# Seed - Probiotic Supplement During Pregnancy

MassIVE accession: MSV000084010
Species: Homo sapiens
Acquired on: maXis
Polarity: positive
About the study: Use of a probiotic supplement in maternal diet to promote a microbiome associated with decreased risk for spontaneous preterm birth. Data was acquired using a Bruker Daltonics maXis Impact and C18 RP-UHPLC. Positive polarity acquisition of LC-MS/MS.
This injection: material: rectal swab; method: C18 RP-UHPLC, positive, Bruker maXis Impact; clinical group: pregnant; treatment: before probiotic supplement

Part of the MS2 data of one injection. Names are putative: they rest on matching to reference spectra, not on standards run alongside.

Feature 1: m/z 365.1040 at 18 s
365.104 999 C12H22NaO11+ (precursor)
363.088 36
347.094 24 C12H20NaO10+
305.084 21
233.074 13
221.057 15
220.056 14
219.048 17 C8H11O7+
204.055 29
203.050 274 C6H12NaO6+
197.026 15 C5H9O8+
187.056 49 C6H12NaO5+
186.056 12
185.040 57 C6H10NaO5+
162.090 14
158.992 18 C5H3O6+
155.019 15 C3H7O7+
143.013 15
142.081 12
136.074 11
127.039 13 C6H7O3+
85.028 13 C4H5O2+
Ion C12H22NaO11+, likely [M+Na]+ of C12H22O11; structure open. Confidence 1.00.
Possible structures for C12H22O11 [M+Na]+ (probability): beta-Galf-(1->4)-Galp, OCC(O)C1OC(OC2C(CO)OC(O)C(O)C2O)C(O)C1O, p=11% | beta-Galf-(1->5)-Galf, OCC(O)C1OC(OC(CO)C2OC(O)C(O)C2O)C(O)C1O, p=7% | other, p=82%

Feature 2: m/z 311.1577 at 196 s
311.158 377 C15H23N2O5+ (precursor)
309.144 86
294.152 163
293.184 734
293.148 999 C15H21N2O4+
275.137 66 C15H19N2O3+
265.189 80
265.152 120 C14H21N2O3+
252.142 101
251.137 879 C13H19N2O3+
247.143 70 C14H19N2O2+
233.127 156 C13H17N2O2+
211.142 96 C11H19N2O2+
207.148 103 C12H19N2O+
193.131 479 C11H17N2O+
165.136 150 C10H17N2+
149.060 75 C9H9O2+
139.048 110 C6H7N2O2+
123.054 200 C6H7N2O+
105.031 95 C7H5O+
99.078 113 C6H11O+
95.057 68
Ion formula C15H23N2O5+; adduct and structure open. Confidence 0.99.

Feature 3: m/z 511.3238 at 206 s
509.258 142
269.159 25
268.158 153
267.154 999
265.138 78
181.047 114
Ion formula C26H48NaO8+; adduct and structure open. Confidence 0.98.

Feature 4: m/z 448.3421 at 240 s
432.337 47
431.334 339
430.331 999 C27H44NO3+
273.217 27
237.108 125 C13H17O4+
161.130 33
129.072 20
128.068 138 C6H10NO2+
Ion formula C27H46NO4+; adduct and structure open. Likely class: Steroids and steroid derivatives. Confidence 1.00.

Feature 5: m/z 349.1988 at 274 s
349.199 999 C18H30NaO5+ (precursor)
347.184 123
347.146 232
332.262 57
234.078 98
233.078 598 C11H14NaO4+
223.132 51 C13H19O3+
164.109 46
155.103 47 C7H16NaO2+
95.084 72
Ion formula C18H30NaO5+; adduct and structure open. Another ion of the same compound would help confirm this. Confidence 0.91.

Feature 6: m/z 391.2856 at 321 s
389.232 145
355.263 437 C24H35O2+
337.252 164 C24H33O+
319.241 147 C24H31+
310.261 273
309.258 999 C23H33+
259.171 94
227.179 127 C17H23+
215.178 250 C16H23+
213.163 181 C16H21+
201.163 256 C15H21+
199.147 260 C15H19+
185.132 103 C14H17+
161.131 139 C12H17+
159.115 134 C12H15+
149.131 211 C11H17+
147.116 115 C11H15+
146.103 151
145.099 537 C11H13+
133.100 119 C10H13+
119.084 91 C9H11+
105.068 107 C8H9+
[M+H]+, C24H38O4, CC(CCC(=O)O)C1CCC2C3CCC4CC(O)CCC4(C)C3CC(=O)C12C, 12-Ketolithocholic acid [level 2]. Compound class: Lipids and lipid-like molecules / Steroids and steroid derivatives.

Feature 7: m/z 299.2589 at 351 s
175.148 173
161.131 124 C12H17+
155.141 235 C10H19O+
147.119 243
141.127 161 C9H17O+
137.131 152 C10H17+
133.100 391 C10H13+
123.116 122 C9H15+
119.084 235 C9H11+
109.099 344 C8H13+
107.084 131 C8H11+
105.069 151 C8H9+
99.079 117 C6H11O+
95.084 999 C7H11+
93.070 164 C7H9+
91.054 234 C7H7+
85.099 252 C6H13+
83.084 148 C6H11+
81.068 605 C6H9+
71.085 259 C5H11+
69.069 96 C5H9+
67.054 115 C5H7+
Ion formula C18H35O3+; adduct and structure open. Likely class: Fatty Acyls. Confidence 1.00.

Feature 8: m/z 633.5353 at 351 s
300.261 110
299.259 604 C18H35O3+
282.252 192
281.248 999 C18H33O2+
279.232 95 C18H31O2+
264.240 86
263.237 467 C18H31O+
253.253 190 C17H33O+
245.227 339 C18H29+
179.143 95 C12H19O+
169.121 82 C10H17O2+
165.126 93 C11H17O+
161.132 103 C12H17+
155.142 226 C10H19O+
155.105 94 C9H15O2+
147.115 95 C11H15+
141.127 203 C9H17O+
125.131 86 C9H17+
111.115 105 C8H15+
109.099 83 C8H13+
97.100 138 C7H13+
95.084 107 C7H11+
Ion formula C36H73O8+; adduct and structure open. Likely class: Fatty Acyls. Confidence 0.99.

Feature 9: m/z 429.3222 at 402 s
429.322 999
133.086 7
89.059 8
Ion formula C24H45O6+; adduct and structure open. Confidence 0.97.
Possible structures for C24H44O6 [M+H]+ (probability): 2,5-dicyclohexyl-1,4,7,10,13,16-hexaoxacyclooctadecane, C1CCC(C2COCCOCCOCCOCCOC(C3CCCCC3)CO2)CC1, p=8% | 2,3-dicyclohexyl-1,4,7,10,13,16-hexaoxacyclooctadecane, C1CCC(C2OCCOCCOCCOCCOCCOC2C2CCCCC2)CC1, p=4% | other, p=88%

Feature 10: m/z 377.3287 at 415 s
377.326 27 C21H45O5+ (precursor)
355.219 46
337.203 37
277.099 25
233.071 26
195.124 307
177.111 95
151.097 119
139.050 33
133.085 632
111.116 34
107.070 45 C4H11O3+
99.116 34
97.098 27
90.063 30
89.059 999
86.102 27
85.099 306 C6H13+
73.065 32
72.087 29
71.085 245 C5H11+
69.070 35
Ion C21H45O5+, likely [M+H]+ of C21H44O5; structure open. Confidence 0.97.
Possible structures for C21H44O5 [M+H]+ (probability): 2-[2-[2-(2-tridecoxyethoxy)ethoxy]ethoxy]ethanol, CCCCCCCCCCCCCOCCOCCOCCOCCO, p=43% | 2-[2-[2-[2-(11-methyldodecoxy)ethoxy]ethoxy]ethoxy]ethanol, CC(C)CCCCCCCCCCOCCOCCOCCOCCO, p=5% | other, p=52%

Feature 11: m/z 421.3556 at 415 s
373.228 29
355.282 40
337.206 24
277.100 23
274.183 37
265.251 24
252.166 28
239.148 224 C10H23O6+
230.157 34
195.123 117 C8H19O5+
178.117 26
177.111 165
151.096 69 C6H15O4+
134.089 73
133.085 830
113.129 42
111.116 42 C8H15+
90.061 46
89.059 999
85.099 341 C6H13+
83.082 26
71.085 187 C5H11+
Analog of Laureth-5 (CCCCCCCCCCCCOCCOCCOCCOCCOCCO); mass difference +14.0157, +CH2. (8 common, 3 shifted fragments) Formula C23H48O6, [M+H]+. Reads as one more CH2 (methylated form or homolog). The formula is firmer than the structure.

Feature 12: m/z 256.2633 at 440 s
256.262 999 C16H34NO+ (precursor)
172.167 45 C10H22NO+
144.135 40 C8H18NO+
116.106 82 C6H14NO+
102.089 131 C5H12NO+
88.073 88
Ion C16H34NO+, likely [M+H]+ of C16H33NO; structure open. Likely class: Fatty Acyls. Confidence 1.00.
Possible structures for C16H33NO [M+H]+ (probability): Palmitamide, CCCCCCCCCCCCCCCC(N)=O, p=10% | N-methylpentadecanamide, CCCCCCCCCCCCCCC(=O)NC, p=6% | other, p=84%
